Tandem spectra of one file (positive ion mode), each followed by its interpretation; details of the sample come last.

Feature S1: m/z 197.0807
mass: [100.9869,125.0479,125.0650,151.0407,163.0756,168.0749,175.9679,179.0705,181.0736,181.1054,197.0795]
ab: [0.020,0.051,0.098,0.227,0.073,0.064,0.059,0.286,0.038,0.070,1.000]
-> The ion is C10H13O4+. RT 2.2 min.
Annotated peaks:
100.9869 C3HO4+ (loss of C7H12)
151.0407 C8H7O3+ (loss of C2H6O)
179.0705 C10H11O3+ (loss of H2O)
197.0795 C10H13O4+ precursor
Structure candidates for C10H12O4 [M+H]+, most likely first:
beta-Hydroxypropiovanillone, COc1cc(C(=O)CCO)ccc1O, p=0.21
5-(1-hydroxypropan-2-yl)-1,3-benzodioxol-4-ol, CC(CO)c1ccc2c(c1O)OCO2, p=0.06
7-(2-hydroxyethyl)-2,3-dihydro-1,4-benzodioxin-6-ol, OCCc1cc2c(cc1O)OCCO2, p=0.05
not listed, p=0.68

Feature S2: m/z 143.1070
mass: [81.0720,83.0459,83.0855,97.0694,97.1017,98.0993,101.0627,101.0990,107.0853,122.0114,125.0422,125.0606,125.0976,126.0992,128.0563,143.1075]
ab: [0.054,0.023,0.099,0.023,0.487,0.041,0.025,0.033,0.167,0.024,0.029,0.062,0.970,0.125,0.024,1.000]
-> C8H15O2+; most likely C8H14O2 as [M+H]+. No structure assigned. Likely class: Lactones. RT 2.7 min.
Annotated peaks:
83.0855 C6H11+ (loss of C2H4O2)
97.1017 C7H13+ (loss of CH2O2)
107.0853 C8H11+ (loss of 2 H2O)
125.0976 C8H13O+ (loss of H2O)
143.1075 C8H15O2+ precursor
Structure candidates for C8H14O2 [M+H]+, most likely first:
CCCC1CCCC(=O)O1, p=0.29
gamma-Octanolactone, CCCCC1CCC(=O)O1, p=0.12
not listed, p=0.59

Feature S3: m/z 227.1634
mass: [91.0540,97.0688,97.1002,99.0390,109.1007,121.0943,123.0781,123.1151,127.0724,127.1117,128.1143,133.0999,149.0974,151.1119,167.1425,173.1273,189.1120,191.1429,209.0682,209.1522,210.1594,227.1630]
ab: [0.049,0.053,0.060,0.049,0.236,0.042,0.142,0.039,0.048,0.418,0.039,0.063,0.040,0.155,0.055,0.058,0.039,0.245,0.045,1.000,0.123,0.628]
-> The ion is C13H23O3+. RT 3.0 min.
Annotated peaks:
91.0540 C7H7+
97.1002 C7H13+
109.1007 C8H13+
127.1117 C8H15O+
133.0999 C10H13+ (loss of C3H10O3)
149.0974 C10H13O+ (loss of C3H10O2)
151.1119 C10H15O+ (loss of C3H8O2)
167.1425 C11H19O+ (loss of C2H4O2)
191.1429 C13H19O+ (loss of 2 H2O)
209.1522 C13H21O2+ (loss of H2O)
227.1630 C13H23O3+ precursor

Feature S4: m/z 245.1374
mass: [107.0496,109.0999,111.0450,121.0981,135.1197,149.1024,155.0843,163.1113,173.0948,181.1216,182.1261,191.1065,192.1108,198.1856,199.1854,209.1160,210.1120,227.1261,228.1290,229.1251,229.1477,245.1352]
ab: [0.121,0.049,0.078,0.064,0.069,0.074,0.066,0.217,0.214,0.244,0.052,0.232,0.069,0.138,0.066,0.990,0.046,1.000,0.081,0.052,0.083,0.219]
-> C12H21O5+; most likely C12H20O5 as [M+H]+. No structure assigned. RT 3.2 min.
Annotated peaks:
107.0496 C7H7O+
109.0999 C8H13+
111.0450 C6H7O2+
155.0843 C12H11+ (loss of H10O5)
163.1113 C11H15O+ (loss of CH6O4)
173.0948 C12H13O+ (loss of H8O4)
181.1216 C11H17O2+ (loss of CH2O2 + H2O)
191.1065 C12H15O2+ (loss of 3 H2O)
209.1160 C12H17O3+ (loss of 2 H2O)
227.1261 C12H19O4+ (loss of H2O)

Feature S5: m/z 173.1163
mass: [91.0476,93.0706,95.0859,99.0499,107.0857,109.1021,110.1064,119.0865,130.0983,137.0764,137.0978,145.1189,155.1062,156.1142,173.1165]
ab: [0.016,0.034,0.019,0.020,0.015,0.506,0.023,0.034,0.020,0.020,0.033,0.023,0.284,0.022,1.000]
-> The ion is C9H17O3+. RT 3.3 min.
Annotated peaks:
93.0706 C7H9+ (loss of C2H8O3)
109.1021 C8H13+ (loss of CH2O2 + H2O)
119.0865 C9H11+ (loss of 3 H2O)
137.0978 C9H13O+ (loss of 2 H2O)
155.1062 C9H15O2+ (loss of H2O)
173.1165 C9H17O3+ precursor

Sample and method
Sample origin: Homo sapiens
Instrument: maXis
Study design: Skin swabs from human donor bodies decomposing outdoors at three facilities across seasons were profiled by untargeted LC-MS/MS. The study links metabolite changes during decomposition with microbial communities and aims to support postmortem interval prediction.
Clinical group: deceased
Material: skin swab
Treatment: decomposition of donor body outdoors
Method: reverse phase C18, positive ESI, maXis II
Extract: 80% methanol
Dataset: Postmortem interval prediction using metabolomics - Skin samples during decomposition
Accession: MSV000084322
